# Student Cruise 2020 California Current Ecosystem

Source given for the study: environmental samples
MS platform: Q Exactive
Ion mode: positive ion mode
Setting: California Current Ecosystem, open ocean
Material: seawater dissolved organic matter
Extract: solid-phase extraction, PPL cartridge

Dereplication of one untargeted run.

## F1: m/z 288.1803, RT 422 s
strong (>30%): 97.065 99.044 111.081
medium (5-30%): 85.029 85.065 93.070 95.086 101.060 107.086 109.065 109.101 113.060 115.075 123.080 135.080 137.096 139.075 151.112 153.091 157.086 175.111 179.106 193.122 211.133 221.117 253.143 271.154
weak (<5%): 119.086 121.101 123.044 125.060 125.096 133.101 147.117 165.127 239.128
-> Ion formula C14H26NO5+; adduct and structure open.
Annotated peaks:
- 271.154 C14H23O5+ (NH3 lost)
- 253.143 C14H21O4+ (H2O + NH3 lost)
- 239.128 C13H19O4+ (CH7NO lost)
- 221.117 C13H17O3+ (CH9NO2 lost)
- 211.133 C12H19O3+ (C2H7NO2 lost)
- 193.122 C12H17O2+ (C2H9NO3 lost)
- 179.106 C11H15O2+
- 175.111 C12H15O+
- 165.127 C11H17O+
- 157.086 C8H13O3+
- 153.091 C9H13O2+
- 151.112 C10H15O+
- 147.117 C11H15+
- 139.075 C8H11O2+
- 135.080 C9H11O+
- 125.060 C7H9O2+
- 115.075 C6H11O2+
- 113.060 C6H9O2+
- 111.081 C7H11O+
- 109.101 C8H13+
- 109.065 C7H9O+
- 107.086 C8H11+
- 101.060 C5H9O2+
- 99.044 C5H7O2+
- 97.065 C6H9O+
- 95.086 C7H11+
- 93.070 C7H9+
- 85.065 C5H9O+
- 85.029 C4H5O2+

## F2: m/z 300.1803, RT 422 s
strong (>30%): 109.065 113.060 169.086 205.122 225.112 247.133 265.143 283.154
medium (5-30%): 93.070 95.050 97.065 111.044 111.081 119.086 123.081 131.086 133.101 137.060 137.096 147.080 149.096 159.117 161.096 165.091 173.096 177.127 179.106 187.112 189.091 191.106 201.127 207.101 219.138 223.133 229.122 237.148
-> Ion C15H26NO5+, likely [M+NH4]+ of C15H22O5; structure open.
Annotated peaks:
- 283.154 C15H23O5+ (NH3 lost)
- 265.143 C15H21O4+ (H2O + NH3 lost)
- 247.133 C15H19O3+ (2 H2O + NH3 lost)
- 237.148 C14H21O3+ (CH5NO2 lost)
- 229.122 C15H17O2+ (H9NO3 lost)
- 225.112 C12H17O4+ (C3H9NO lost)
- 223.133 C13H19O3+ (C2H7NO2 lost)
- 219.138 C14H19O2+ (CH7NO3 lost)
- 207.101 C12H15O3+ (C3H11NO2 lost)
- 205.122 C13H17O2+ (C2H9NO3 lost)
- 201.127 C14H17O+ (CH9NO4 lost)
- 191.106 C12H15O2+
- 189.091 C12H13O2+
- 187.112 C13H15O+
- 179.106 C11H15O2+
- 177.127 C12H17O+
- 173.096 C12H13O+
- 169.086 C9H13O3+
- 165.091 C10H13O2+
- 161.096 C11H13O+
- 159.117 C12H15+
- 149.096 C10H13O+
- 147.080 C10H11O+
- 137.060 C8H9O2+
- 131.086 C10H11+
- 119.086 C9H11+
- 113.060 C6H9O2+
- 111.081 C7H11O+
- 111.044 C6H7O2+
- 109.065 C7H9O+
- 97.065 C6H9O+
- 95.050 C6H7O+
- 93.070 C7H9+

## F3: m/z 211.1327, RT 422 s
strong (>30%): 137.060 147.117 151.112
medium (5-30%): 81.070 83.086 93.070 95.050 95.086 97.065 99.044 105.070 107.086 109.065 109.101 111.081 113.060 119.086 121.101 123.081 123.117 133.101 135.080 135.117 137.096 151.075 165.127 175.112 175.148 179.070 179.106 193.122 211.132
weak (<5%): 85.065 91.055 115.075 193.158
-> Ion formula C12H19O3+; adduct and structure open.
Annotated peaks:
- 211.132 precursor
- 193.122 C12H17O2+ (H2O lost)
- 179.106 C11H15O2+ (CH4O lost)
- 175.112 C12H15O+ (2 H2O lost)
- 165.127 C11H17O+ (CH2O2 lost)
- 151.112 C10H15O+ (C2H4O2 lost)
- 151.075 C9H11O2+ (C3H8O lost)
- 147.117 C11H15+ (CH2O2 + H2O lost)
- 137.060 C8H9O2+ (C4H10O lost)
- 135.080 C9H11O+ (C3H8O2 lost)
- 119.086 C9H11+ (C3H8O3 lost)
- 115.075 C6H11O2+ (C6H8O lost)
- 113.060 C6H9O2+ (C6H10O lost)
- 111.081 C7H11O+
- 109.101 C8H13+
- 109.065 C7H9O+
- 107.086 C8H11+
- 105.070 C8H9+
- 99.044 C5H7O2+
- 97.065 C6H9O+
- 95.086 C7H11+
- 95.050 C6H7O+
- 93.070 C7H9+
- 91.055 C7H7+
- 85.065 C5H9O+
- 83.086 C6H11+
- 81.070 C6H9+

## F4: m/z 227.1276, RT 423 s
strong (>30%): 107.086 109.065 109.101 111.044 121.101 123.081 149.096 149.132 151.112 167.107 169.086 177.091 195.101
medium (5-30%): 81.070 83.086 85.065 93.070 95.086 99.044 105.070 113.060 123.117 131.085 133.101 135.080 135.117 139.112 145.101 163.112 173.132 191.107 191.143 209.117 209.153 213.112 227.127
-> Ion C12H19O4+, likely [M+H]+ of C12H18O4; structure open.
Annotated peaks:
- 227.127 precursor
- 213.112 C11H17O4+ (CH2 lost)
- 209.117 C12H17O3+ (H2O lost)
- 195.101 C11H15O3+ (CH4O lost)
- 191.107 C12H15O2+ (2 H2O lost)
- 177.091 C11H13O2+ (CH6O2 lost)
- 169.086 C9H13O3+ (C3H6O lost)
- 167.107 C10H15O2+ (C2H4O2 lost)
- 163.112 C11H15O+ (CH2O2 + H2O lost)
- 151.112 C10H15O+ (C2H4O3 lost)
- 149.132 C11H17+ (CH2O4 lost)
- 149.096 C10H13O+ (C2H6O3 lost)
- 145.101 C11H13+ (CH6O4 lost)
- 139.112 C9H15O+ (C3H4O3 lost)
- 135.080 C9H11O+ (C3H8O3 lost)
- 131.085 C10H11+ (C2H8O4 lost)
- 113.060 C6H9O2+
- 111.044 C6H7O2+
- 109.101 C8H13+
- 109.065 C7H9O+
- 107.086 C8H11+
- 105.070 C8H9+
- 99.044 C5H7O2+
- 95.086 C7H11+
- 93.070 C7H9+
- 85.065 C5H9O+
- 83.086 C6H11+
- 81.070 C6H9+

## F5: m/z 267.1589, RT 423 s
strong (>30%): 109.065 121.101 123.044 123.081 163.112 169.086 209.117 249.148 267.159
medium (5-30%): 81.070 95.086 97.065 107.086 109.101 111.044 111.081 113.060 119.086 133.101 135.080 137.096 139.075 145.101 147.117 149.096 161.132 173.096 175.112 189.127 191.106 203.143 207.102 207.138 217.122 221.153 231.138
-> Ion formula C15H23O4+; adduct and structure open.
Annotated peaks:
- 267.159 precursor
- 249.148 C15H21O3+ (H2O lost)
- 231.138 C15H19O2+ (2 H2O lost)
- 221.153 C14H21O2+ (CH2O2 lost)
- 217.122 C14H17O2+ (CH6O2 lost)
- 209.117 C12H17O3+ (C3H6O lost)
- 207.138 C13H19O2+ (C2H4O2 lost)
- 207.102 C12H15O3+ (C3H8O lost)
- 203.143 C14H19O+ (CH2O2 + H2O lost)
- 191.106 C12H15O2+ (C3H8O2 lost)
- 189.127 C13H17O+ (C2H6O3 lost)
- 175.112 C12H15O+ (C3H8O3 lost)
- 173.096 C12H13O+ (C3H10O3 lost)
- 169.086 C9H13O3+ (C6H10O lost)
- 163.112 C11H15O+
- 161.132 C12H17+
- 149.096 C10H13O+
- 147.117 C11H15+
- 145.101 C11H13+
- 139.075 C8H11O2+
- 135.080 C9H11O+
- 123.044 C7H7O2+
- 119.086 C9H11+
- 113.060 C6H9O2+
- 111.081 C7H11O+
- 111.044 C6H7O2+
- 109.101 C8H13+
- 109.065 C7H9O+
- 107.086 C8H11+
- 97.065 C6H9O+
- 95.086 C7H11+
- 81.070 C6H9+

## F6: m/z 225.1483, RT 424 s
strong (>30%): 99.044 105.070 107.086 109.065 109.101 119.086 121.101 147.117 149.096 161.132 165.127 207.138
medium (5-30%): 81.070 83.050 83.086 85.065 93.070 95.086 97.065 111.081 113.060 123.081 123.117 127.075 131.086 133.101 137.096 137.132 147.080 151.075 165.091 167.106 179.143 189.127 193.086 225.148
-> Ion C13H21O3+, likely [M+H]+ of C13H20O3; structure open.
Annotated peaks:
- 225.148 precursor
- 207.138 C13H19O2+ (H2O lost)
- 189.127 C13H17O+ (2 H2O lost)
- 179.143 C12H19O+ (CH2O2 lost)
- 167.106 C10H15O2+ (C3H6O lost)
- 165.127 C11H17O+ (C2H4O2 lost)
- 165.091 C10H13O2+ (C3H8O lost)
- 161.132 C12H17+ (CH2O2 + H2O lost)
- 151.075 C9H11O2+ (C4H10O lost)
- 149.096 C10H13O+ (C3H8O2 lost)
- 147.117 C11H15+ (C2H6O3 lost)
- 147.080 C10H11O+ (C3H10O2 lost)
- 137.132 C10H17+ (C3H4O3 lost)
- 131.086 C10H11+ (C3H10O3 lost)
- 127.075 C7H11O2+ (C6H10O lost)
- 119.086 C9H11+
- 113.060 C6H9O2+
- 111.081 C7H11O+
- 109.101 C8H13+
- 109.065 C7H9O+
- 107.086 C8H11+
- 105.070 C8H9+
- 99.044 C5H7O2+
- 97.065 C6H9O+
- 95.086 C7H11+
- 93.070 C7H9+
- 85.065 C5H9O+
- 83.086 C6H11+
- 83.050 C5H7O+
- 81.070 C6H9+

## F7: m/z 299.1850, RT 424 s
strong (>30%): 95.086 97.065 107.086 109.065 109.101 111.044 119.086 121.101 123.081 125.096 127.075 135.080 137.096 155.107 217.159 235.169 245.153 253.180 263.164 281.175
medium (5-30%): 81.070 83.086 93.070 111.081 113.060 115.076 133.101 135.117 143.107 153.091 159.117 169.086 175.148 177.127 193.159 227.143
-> Ion formula C16H27O5+; adduct and structure open.
Annotated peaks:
- 281.175 C16H25O4+ (H2O lost)
- 263.164 C16H23O3+ (2 H2O lost)
- 253.180 C15H25O3+ (CH2O2 lost)
- 245.153 C16H21O2+ (3 H2O lost)
- 235.169 C15H23O2+ (CH2O2 + H2O lost)
- 227.143 C16H19O+ (H8O4 lost)
- 217.159 C15H21O+ (CH6O4 lost)
- 193.159 C13H21O+
- 177.127 C12H17O+
- 175.148 C13H19+
- 169.086 C9H13O3+
- 159.117 C12H15+
- 155.107 C9H15O2+
- 153.091 C9H13O2+
- 143.107 C8H15O2+
- 135.080 C9H11O+
- 127.075 C7H11O2+
- 119.086 C9H11+
- 115.076 C6H11O2+
- 113.060 C6H9O2+
- 111.081 C7H11O+
- 111.044 C6H7O2+
- 109.101 C8H13+
- 109.065 C7H9O+
- 107.086 C8H11+
- 97.065 C6H9O+
- 95.086 C7H11+
- 93.070 C7H9+
- 83.086 C6H11+
- 81.070 C6H9+

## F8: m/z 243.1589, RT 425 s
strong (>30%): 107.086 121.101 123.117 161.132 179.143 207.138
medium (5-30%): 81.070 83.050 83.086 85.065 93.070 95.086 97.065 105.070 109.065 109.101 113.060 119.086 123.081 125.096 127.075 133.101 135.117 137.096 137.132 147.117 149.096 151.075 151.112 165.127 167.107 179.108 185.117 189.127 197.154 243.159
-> Ion C13H23O4+, likely [M+H]+ of C13H22O4; structure open.
Annotated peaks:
- 243.159 precursor
- 207.138 C13H19O2+ (2 H2O lost)
- 197.154 C12H21O2+ (CH2O2 lost)
- 189.127 C13H17O+ (3 H2O lost)
- 185.117 C10H17O3+ (C3H6O lost)
- 179.143 C12H19O+ (CH2O2 + H2O lost)
- 167.107 C10H15O2+ (C3H8O2 lost)
- 165.127 C11H17O+ (C2H6O3 lost)
- 161.132 C12H17+ (CH6O4 lost)
- 151.112 C10H15O+ (C3H8O3 lost)
- 149.096 C10H13O+ (C3H10O3 lost)
- 147.117 C11H15+ (C2H8O4 lost)
- 137.132 C10H17+
- 127.075 C7H11O2+
- 119.086 C9H11+
- 113.060 C6H9O2+
- 109.101 C8H13+
- 109.065 C7H9O+
- 107.086 C8H11+
- 105.070 C8H9+
- 97.065 C6H9O+
- 95.086 C7H11+
- 93.070 C7H9+
- 85.065 C5H9O+
- 83.086 C6H11+
- 83.050 C5H7O+
- 81.070 C6H9+

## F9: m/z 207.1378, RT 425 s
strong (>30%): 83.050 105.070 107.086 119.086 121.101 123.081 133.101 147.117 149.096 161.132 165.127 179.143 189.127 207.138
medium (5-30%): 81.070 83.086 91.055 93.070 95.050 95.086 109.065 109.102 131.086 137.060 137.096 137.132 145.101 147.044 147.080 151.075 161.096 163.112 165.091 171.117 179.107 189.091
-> Ion formula C13H19O2+; adduct and structure open. Co-elutes with F5, which gives this ion as a fragment: possibly formed in the source.
Annotated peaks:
- 207.138 precursor
- 189.127 C13H17O+ (H2O lost)
- 179.143 C12H19O+ (CO lost)
- 179.107 C11H15O2+ (C2H4 lost)
- 171.117 C13H15+ (2 H2O lost)
- 165.127 C11H17O+ (C2H2O lost)
- 165.091 C10H13O2+ (C3H6 lost)
- 163.112 C11H15O+ (C2H4O lost)
- 161.132 C12H17+ (CH2O2 lost)
- 161.096 C11H13O+ (C2H6O lost)
- 151.075 C9H11O2+ (C4H8 lost)
- 149.096 C10H13O+ (C3H6O lost)
- 147.117 C11H15+ (C2H4O2 lost)
- 147.080 C10H11O+ (C3H8O lost)
- 145.101 C11H13+ (C2H6O2 lost)
- 137.132 C10H17+ (C3H2O2 lost)
- 137.060 C8H9O2+ (C5H10 lost)
- 131.086 C10H11+ (C3H8O2 lost)
- 119.086 C9H11+ (C4H8O2 lost)
- 109.102 C8H13+ (C5H6O2 lost)
- 109.065 C7H9O+ (C6H10O lost)
- 107.086 C8H11+
- 105.070 C8H9+
- 95.086 C7H11+
- 95.050 C6H7O+
- 93.070 C7H9+
- 91.055 C7H7+
- 83.086 C6H11+
- 83.050 C5H7O+
- 81.070 C6H9+

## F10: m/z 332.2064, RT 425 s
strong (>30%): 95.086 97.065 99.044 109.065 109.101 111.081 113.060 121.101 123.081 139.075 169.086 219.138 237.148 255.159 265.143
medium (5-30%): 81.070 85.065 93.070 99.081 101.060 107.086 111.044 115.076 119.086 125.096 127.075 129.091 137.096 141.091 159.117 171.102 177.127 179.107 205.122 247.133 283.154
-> Ion C16H30NO6+, likely [M+NH4]+ of C16H26O6; structure open.
Annotated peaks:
- 283.154 C15H23O5+ (CH7NO lost)
- 265.143 C15H21O4+ (CH9NO2 lost)
- 255.159 C14H23O4+ (C2H7NO2 lost)
- 247.133 C15H19O3+ (CH11NO3 lost)
- 237.148 C14H21O3+ (C2H9NO3 lost)
- 219.138 C14H19O2+
- 205.122 C13H17O2+
- 179.107 C11H15O2+
- 177.127 C12H17O+
- 171.102 C9H15O3+
- 169.086 C9H13O3+
- 159.117 C12H15+
- 141.091 C8H13O2+
- 139.075 C8H11O2+
- 129.091 C7H13O2+
- 127.075 C7H11O2+
- 119.086 C9H11+
- 115.076 C6H11O2+
- 113.060 C6H9O2+
- 111.081 C7H11O+
- 111.044 C6H7O2+
- 109.101 C8H13+
- 109.065 C7H9O+
- 107.086 C8H11+
- 101.060 C5H9O2+
- 99.081 C6H11O+
- 99.044 C5H7O2+
- 97.065 C6H9O+
- 95.086 C7H11+
- 93.070 C7H9+
- 85.065 C5H9O+
- 81.070 C6H9+

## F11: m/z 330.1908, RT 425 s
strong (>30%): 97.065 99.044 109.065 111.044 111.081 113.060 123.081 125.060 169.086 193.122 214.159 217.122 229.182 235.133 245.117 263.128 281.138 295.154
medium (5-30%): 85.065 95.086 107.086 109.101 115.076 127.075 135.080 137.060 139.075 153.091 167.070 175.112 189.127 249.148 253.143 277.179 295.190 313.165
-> Ion formula C16H28NO6+; adduct and structure open.
Annotated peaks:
- 313.165 C16H25O6+ (NH3 lost)
- 295.154 C16H23O5+ (H2O + NH3 lost)
- 281.138 C15H21O5+ (CH7NO lost)
- 263.128 C15H19O4+ (CH9NO2 lost)
- 253.143 C14H21O4+ (C2H7NO2 lost)
- 249.148 C15H21O3+ (CH7NO3 lost)
- 245.117 C15H17O3+ (CH11NO3 lost)
- 235.133 C14H19O3+ (C2H9NO3 lost)
- 217.122 C14H17O2+
- 214.159 C15H20N+
- 193.122 C12H17O2+
- 189.127 C13H17O+
- 175.112 C12H15O+
- 169.086 C9H13O3+
- 167.070 C9H11O3+
- 153.091 C9H13O2+
- 139.075 C8H11O2+
- 137.060 C8H9O2+
- 135.080 C9H11O+
- 127.075 C7H11O2+
- 125.060 C7H9O2+
- 115.076 C6H11O2+
- 113.060 C6H9O2+
- 111.081 C7H11O+
- 111.044 C6H7O2+
- 109.101 C8H13+
- 109.065 C7H9O+
- 107.086 C8H11+
- 99.044 C5H7O2+
- 97.065 C6H9O+
- 95.086 C7H11+
- 85.065 C5H9O+

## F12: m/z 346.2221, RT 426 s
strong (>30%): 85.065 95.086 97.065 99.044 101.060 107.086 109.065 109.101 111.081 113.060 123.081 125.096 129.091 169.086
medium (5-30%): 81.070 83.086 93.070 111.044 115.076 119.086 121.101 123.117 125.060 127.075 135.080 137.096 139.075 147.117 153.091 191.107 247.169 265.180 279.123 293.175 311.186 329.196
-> Ion formula C17H32NO6+; adduct and structure open.
Annotated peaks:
- 329.196 C17H29O6+ (NH3 lost)
- 311.186 C17H27O5+ (H2O + NH3 lost)
- 293.175 C17H25O4+ (2 H2O + NH3 lost)
- 265.180 C16H25O3+ (CH7NO3 lost)
- 247.169 C16H23O2+ (CH9NO4 lost)
- 169.086 C9H13O3+
- 153.091 C9H13O2+
- 147.117 C11H15+
- 139.075 C8H11O2+
- 135.080 C9H11O+
- 129.091 C7H13O2+
- 127.075 C7H11O2+
- 125.060 C7H9O2+
- 119.086 C9H11+
- 115.076 C6H11O2+
- 113.060 C6H9O2+
- 111.081 C7H11O+
- 111.044 C6H7O2+
- 109.101 C8H13+
- 109.065 C7H9O+
- 107.086 C8H11+
- 101.060 C5H9O2+
- 99.044 C5H7O2+
- 97.065 C6H9O+
- 95.086 C7H11+
- 93.070 C7H9+
- 85.065 C5H9O+
- 83.086 C6H11+
- 81.070 C6H9+

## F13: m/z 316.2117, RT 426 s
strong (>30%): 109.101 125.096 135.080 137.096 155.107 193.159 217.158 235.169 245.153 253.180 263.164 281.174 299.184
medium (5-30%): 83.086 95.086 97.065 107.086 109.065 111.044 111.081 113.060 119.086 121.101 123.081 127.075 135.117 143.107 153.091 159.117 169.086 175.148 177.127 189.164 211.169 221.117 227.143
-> Ion formula C16H30NO5+; adduct and structure open.
Annotated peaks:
- 281.174 C16H25O4+ (H2O + NH3 lost)
- 263.164 C16H23O3+ (2 H2O + NH3 lost)
- 253.180 C15H25O3+ (CH5NO2 lost)
- 245.153 C16H21O2+ (H9NO3 lost)
- 235.169 C15H23O2+ (CH7NO3 lost)
- 227.143 C16H19O+ (H11NO4 lost)
- 221.117 C13H17O3+ (C3H13NO2 lost)
- 217.158 C15H21O+ (CH9NO4 lost)
- 211.169 C13H23O2+
- 193.159 C13H21O+
- 189.164 C14H21+
- 175.148 C13H19+
- 169.086 C9H13O3+
- 159.117 C12H15+
- 155.107 C9H15O2+
- 153.091 C9H13O2+
- 143.107 C8H15O2+
- 135.080 C9H11O+
- 127.075 C7H11O2+
- 119.086 C9H11+
- 113.060 C6H9O2+
- 111.081 C7H11O+
- 111.044 C6H7O2+
- 109.101 C8H13+
- 109.065 C7H9O+
- 107.086 C8H11+
- 97.065 C6H9O+
- 95.086 C7H11+
- 83.086 C6H11+

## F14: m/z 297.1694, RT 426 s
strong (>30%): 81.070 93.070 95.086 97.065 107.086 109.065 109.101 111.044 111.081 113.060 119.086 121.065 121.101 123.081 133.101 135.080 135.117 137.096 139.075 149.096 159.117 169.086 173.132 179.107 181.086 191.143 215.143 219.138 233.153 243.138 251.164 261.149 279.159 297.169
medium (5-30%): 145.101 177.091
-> Ion formula C16H25O5+; adduct and structure open.
Annotated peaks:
- 297.169 precursor
- 279.159 C16H23O4+ (H2O lost)
- 261.149 C16H21O3+ (2 H2O lost)
- 251.164 C15H23O3+ (CH2O2 lost)
- 243.138 C16H19O2+ (3 H2O lost)
- 233.153 C15H21O2+ (CH2O2 + H2O lost)
- 219.138 C14H19O2+ (C2H6O3 lost)
- 215.143 C15H19O+ (CH6O4 lost)
- 191.143 C13H19O+
- 181.086 C10H13O3+
- 179.107 C11H15O2+
- 177.091 C11H13O2+
- 173.132 C13H17+
- 169.086 C9H13O3+
- 159.117 C12H15+
- 149.096 C10H13O+
- 145.101 C11H13+
- 139.075 C8H11O2+
- 135.080 C9H11O+
- 121.065 C8H9O+
- 119.086 C9H11+
- 113.060 C6H9O2+
- 111.081 C7H11O+
- 111.044 C6H7O2+
- 109.101 C8H13+
- 109.065 C7H9O+
- 107.086 C8H11+
- 97.065 C6H9O+
- 95.086 C7H11+
- 93.070 C7H9+
- 81.070 C6H9+

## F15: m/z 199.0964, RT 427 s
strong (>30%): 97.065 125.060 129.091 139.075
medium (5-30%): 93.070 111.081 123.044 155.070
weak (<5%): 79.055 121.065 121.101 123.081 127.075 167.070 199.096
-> Ion formula C10H15O4+; adduct and structure open.
Annotated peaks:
- 199.096 precursor
- 155.070 C8H11O3+ (C2H4O lost)
- 139.075 C8H11O2+ (C2H4O2 lost)
- 129.091 C7H13O2+ (C3H2O2 lost)
- 125.060 C7H9O2+ (C3H6O2 lost)
- 123.044 C7H7O2+ (C3H8O2 lost)
- 111.081 C7H11O+ (C3H4O3 lost)
- 97.065 C6H9O+
- 93.070 C7H9+

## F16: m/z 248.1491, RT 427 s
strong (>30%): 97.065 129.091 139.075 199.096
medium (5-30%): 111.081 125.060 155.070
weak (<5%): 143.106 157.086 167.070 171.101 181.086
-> Ion C11H22NO5+, likely [M+NH4]+ of C11H18O5; structure open.
Annotated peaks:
- 199.096 C10H15O4+ (CH7NO lost)
- 181.086 C10H13O3+ (CH9NO2 lost)
- 155.070 C8H11O3+ (C3H11NO2 lost)
- 139.075 C8H11O2+
- 129.091 C7H13O2+
- 125.060 C7H9O2+
- 111.081 C7H11O+
- 97.065 C6H9O+

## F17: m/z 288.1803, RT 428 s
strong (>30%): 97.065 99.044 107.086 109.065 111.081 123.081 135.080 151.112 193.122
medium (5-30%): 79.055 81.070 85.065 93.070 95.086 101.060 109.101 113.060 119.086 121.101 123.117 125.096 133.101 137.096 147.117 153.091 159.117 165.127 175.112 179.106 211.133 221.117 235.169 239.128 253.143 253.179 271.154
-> Ion formula C14H26NO5+; adduct and structure open.
Annotated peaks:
- 271.154 C14H23O5+ (NH3 lost)
- 253.143 C14H21O4+ (H2O + NH3 lost)
- 239.128 C13H19O4+ (CH7NO lost)
- 221.117 C13H17O3+ (CH9NO2 lost)
- 211.133 C12H19O3+ (C2H7NO2 lost)
- 193.122 C12H17O2+ (C2H9NO3 lost)
- 179.106 C11H15O2+
- 175.112 C12H15O+
- 165.127 C11H17O+
- 159.117 C12H15+
- 153.091 C9H13O2+
- 151.112 C10H15O+
- 147.117 C11H15+
- 135.080 C9H11O+
- 119.086 C9H11+
- 113.060 C6H9O2+
- 111.081 C7H11O+
- 109.101 C8H13+
- 109.065 C7H9O+
- 107.086 C8H11+
- 101.060 C5H9O2+
- 99.044 C5H7O2+
- 97.065 C6H9O+
- 95.086 C7H11+
- 93.070 C7H9+
- 85.065 C5H9O+
- 81.070 C6H9+
- 79.055 C6H7+

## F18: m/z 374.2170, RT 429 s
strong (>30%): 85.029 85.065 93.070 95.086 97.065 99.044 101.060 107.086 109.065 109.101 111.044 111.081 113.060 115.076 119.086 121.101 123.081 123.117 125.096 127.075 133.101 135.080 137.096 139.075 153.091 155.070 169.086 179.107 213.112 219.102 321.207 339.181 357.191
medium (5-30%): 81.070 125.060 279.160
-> Ion formula C18H32NO7+; adduct and structure open.
Annotated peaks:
- 357.191 C18H29O7+ (NH3 lost)
- 339.181 C18H27O6+ (H2O + NH3 lost)
- 279.160 C16H23O4+ (C2H9NO3 lost)
- 213.112 C11H17O4+
- 179.107 C11H15O2+
- 169.086 C9H13O3+
- 155.070 C8H11O3+
- 153.091 C9H13O2+
- 139.075 C8H11O2+
- 135.080 C9H11O+
- 127.075 C7H11O2+
- 125.060 C7H9O2+
- 119.086 C9H11+
- 115.076 C6H11O2+
- 113.060 C6H9O2+
- 111.081 C7H11O+
- 111.044 C6H7O2+
- 109.101 C8H13+
- 109.065 C7H9O+
- 107.086 C8H11+
- 101.060 C5H9O2+
- 99.044 C5H7O2+
- 97.065 C6H9O+
- 95.086 C7H11+
- 93.070 C7H9+
- 85.065 C5H9O+
- 85.029 C4H5O2+
- 81.070 C6H9+
